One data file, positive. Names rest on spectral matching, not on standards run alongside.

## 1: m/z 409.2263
strong (>30%): 122.0967 [C8H12N+] 191.1182 [C11H15N2O+] 217.0977 [C12H13N2O2+] 234.1241 [C12H16N3O2+] 246.1241 [C13H16N3O2+] 288.1358
medium (5-30%): 123.1011 132.0483 146.0584 146.0940 147.0635 148.0752 [C9H10NO+] 149.0799 158.0612 [C10H8NO+] 158.0973 [C11H12N+] 160.0761 [C10H10NO+] 161.0786 174.0896 [C6H12N3O3+] 176.1095 [C11H14NO+] 188.0650 189.1028 [C11H13N2O+] 192.1194 218.0995 219.1122 [C12H15N2O2+] 235.1110 236.1039 247.1278 289.1350 [C19H17N2O+]
Which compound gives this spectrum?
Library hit: Cc1cc(C)cc(NC(=O)CCNC(=O)N2CC3CC(C2)c2cccc(=O)n2C3)c1; C23H28N4O3; [M+H]+. The spectrum does not separate it from CCc1ccc(NC(=O)CCNC(=O)N2CC3CC(C2)c2cccc(=O)n2C3)cc1. RT = 236 s

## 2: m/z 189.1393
strong (>30%): 161.1076 [C10H13N2+ loss of C2H4] 189.1386 [C12H17N2+ (precursor)]
medium (5-30%): 116.8555 120.0658 120.0830 [C8H10N+ loss of C4H7N] 133.0750 [C8H9N2+ loss of C4H8] 144.0776 146.0857 147.0910 [C9H11N2+ loss of C3H6] 162.1127 187.1230
weak (<5%): 95.8975 117.0751 118.0505 119.0557 123.0931 [C7H11N2+ loss of C5H6] 125.8521 132.0645 134.0923 143.0790 145.0753 [C9H9N2+ loss of C3H8] 148.1464 149.1073 [C9H13N2+ loss of C3H4] 159.0905 [C10H11N2+ loss of C2H6] 160.8673 161.0137 172.1192 181.0528
What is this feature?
Likely formula C12H16N2 ([M+H]+, ion C12H17N2+). Estimated probability 0.95. RT = 281 s.
Possible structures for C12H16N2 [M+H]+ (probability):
  1,2,3,4,6,7,8,9-Octahydrophenazine, C1CCc2nc3c(nc2C1)CCCC3: 35%
  Ipidacrine, Nc1c2c(nc3c1CCC3)CCCC2: 14%
  not listed: 51%

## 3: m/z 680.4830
strong (>30%): 383.1398 [C22H24O4P+] 439.2053 [C26H32O4P+] 495.2675 [C30H40O4P+] 496.2643 [C29H39NO4P+] 551.3273 [C34H48O4P+]
medium (5-30%): 251.0468 [C12H12O4P+] 327.0778 363.1734 384.1439 440.2069 441.2096 497.2737 552.3293 554.3331 607.3916 [C38H56O4P+ loss of C4H11N] 608.3939 663.4515 [C42H64O4P+ loss of NH3] 664.4495 [C41H63NO4P+ loss of CH4] 677.4406 677.4814
weak (<5%): 147.1134 171.1727 278.9256 307.1119 328.0764 364.1955 553.3422 678.4741
What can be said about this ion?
The ion is C42H67NO4P+. Estimated probability 0.94. RT = 520 s

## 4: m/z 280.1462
strong (>30%): 130.0658 [C9H8N+] 132.0814 [C9H10N+] 142.0645 [C10H8N+] 159.0911 [C10H11N2+]
medium (5-30%): 103.0578 104.0446 108.9058 115.0232 115.0526 [C9H7+] 116.0557 117.0590 118.0660 [C8H8N+] 128.0481 [C9H6N+] 131.0699 131.9437 133.0819 134.8909 140.0516 [C10H6N+] 143.0734 144.0784 154.0672 160.0949 170.0613 [C11H8NO+] 171.0704 182.0826 266.0627
weak (<5%): 158.0818 167.9848
Annotation?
[M+H]+ of C17H17N3O; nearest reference c1[nH]c2ccccc2c1CC(N)C(=O)Nc1ccccc1, or a close isomer. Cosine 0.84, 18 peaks. RT = 229 s

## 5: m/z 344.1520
strong (>30%): 176.0757 197.0959 [C14H13O+] 209.0614 [C14H9O2+] 213.0536 [C13H9O3+] 221.0588 222.1103 226.0622 227.0717 [C14H11O3+] 228.0743 235.0764 [C16H11O2+] 237.0859 240.0756 243.0660 [C14H11O4+] 251.0691 [C16H11O3+ loss of C3H11NO2] 265.0836 [C17H13O3+ loss of C2H9NO2] 269.0859 279.0687 280.0979 [C17H14NO3+ loss of C2H8O2] 281.0819 [C17H13O4+ loss of C2H9NO] 285.1045 286.1070 [C16H16NO4+ loss of C3H6O] 287.0927 [C16H15O5+ loss of C3H7N] 288.0925 296.0994 297.0789 298.1097 [C17H16NO4+ loss of C2H6O] 301.1049 [C17H17O5+ loss of C2H5N] 312.1034
Annotation?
Neutral formula C19H21NO5 ([M+H]+); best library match Trimethylcolchicinic acid, SMILES COc1cc2c(c(OC)c1OC)-c1ccc(=O)c(O)cc1C(N)CC2. No standard was run, so an isomer is possible. RT = 221 s

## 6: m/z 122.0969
strong (>30%): 106.0642 [C7H8N+ loss of CH4] 107.0724 122.0961 [C8H12N+ (precursor)]
medium (5-30%): 103.9579 104.0492 108.0753
What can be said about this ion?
Likely formula C8H11N ([M+H]+, ion C8H12N+). Estimated probability 0.98. RT = 535 s.
Possible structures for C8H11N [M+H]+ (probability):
  N,N-Dimethylaniline, CN(C)c1ccccc1: 36%
  2,4,6-Trimethylpyridine, Cc1cc(C)nc(C)c1: 11%
  not listed: 53%

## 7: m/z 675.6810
strong (>30%): 321.3155 [C22H41O+] 338.3421 [C22H44NO+]
medium (5-30%): 95.0851 [C7H11+] 97.0997 [C7H13+] 107.0854 [C8H11+] 109.1023 [C8H13+] 111.1175 [C8H15+] 114.0928 [C6H12NO+] 121.1007 [C9H13+] 123.1150 128.1073 [C7H14NO+] 135.1158 [C10H15+] 149.1310 [C11H17+] 156.1372 [C9H18NO+] 163.1479 [C12H19+] 170.1540 [C10H20NO+] 177.1624 [C13H21+] 184.1723 198.1838 [C12H24NO+] 209.1924 [C14H25O+] 212.2021 [C13H26NO+] 233.2286 [C17H29+] 254.2486 [C16H32NO+] 303.3067 [C22H39+] 304.3086 322.3164 339.3450 340.3557 [C22H46NO+]
Which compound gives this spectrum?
The ion is C44H87N2O2+. Estimated probability 0.97. RT = 500 s

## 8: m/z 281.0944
strong (>30%): 182.0840 266.0691
medium (5-30%): 154.0656 [C11H8N+] 155.0717 181.0767 [C12H9N2+] 183.0873 192.0691 197.0707 [C12H9N2O+ loss of C4H4O2] 267.0730 281.0931 [C16H13N2O3+ (precursor)]
weak (<5%): 130.0649 132.0824 159.0899 182.0496 198.0726 214.0718 220.0629 237.0665 265.0611
Annotation?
Likely formula C16H12N2O3 ([M+H]+, ion C16H13N2O3+). Class: Indolonaphthyridine alkaloids. Estimated probability 0.90. RT = 213 s.
Possible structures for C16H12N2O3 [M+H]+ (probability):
  Picrasidine O, COc1c2n(C)ccc3c-2n(c(=O)c1=O)c1ccccc31: 25%
  not listed: 75%

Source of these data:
MS platform: maXis
Study design: Spectral library of NIH Natural Product Library compounds, each acquired as a single pure compound at 10 µM in methanol by LC-MS/MS. There is no biological comparison; the runs serve as reference spectra.
Method: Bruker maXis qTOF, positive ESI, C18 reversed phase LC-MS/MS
Material: natural product library compound MLS000737867
Run type: standard
Project: NIH Natural Products Library
Repository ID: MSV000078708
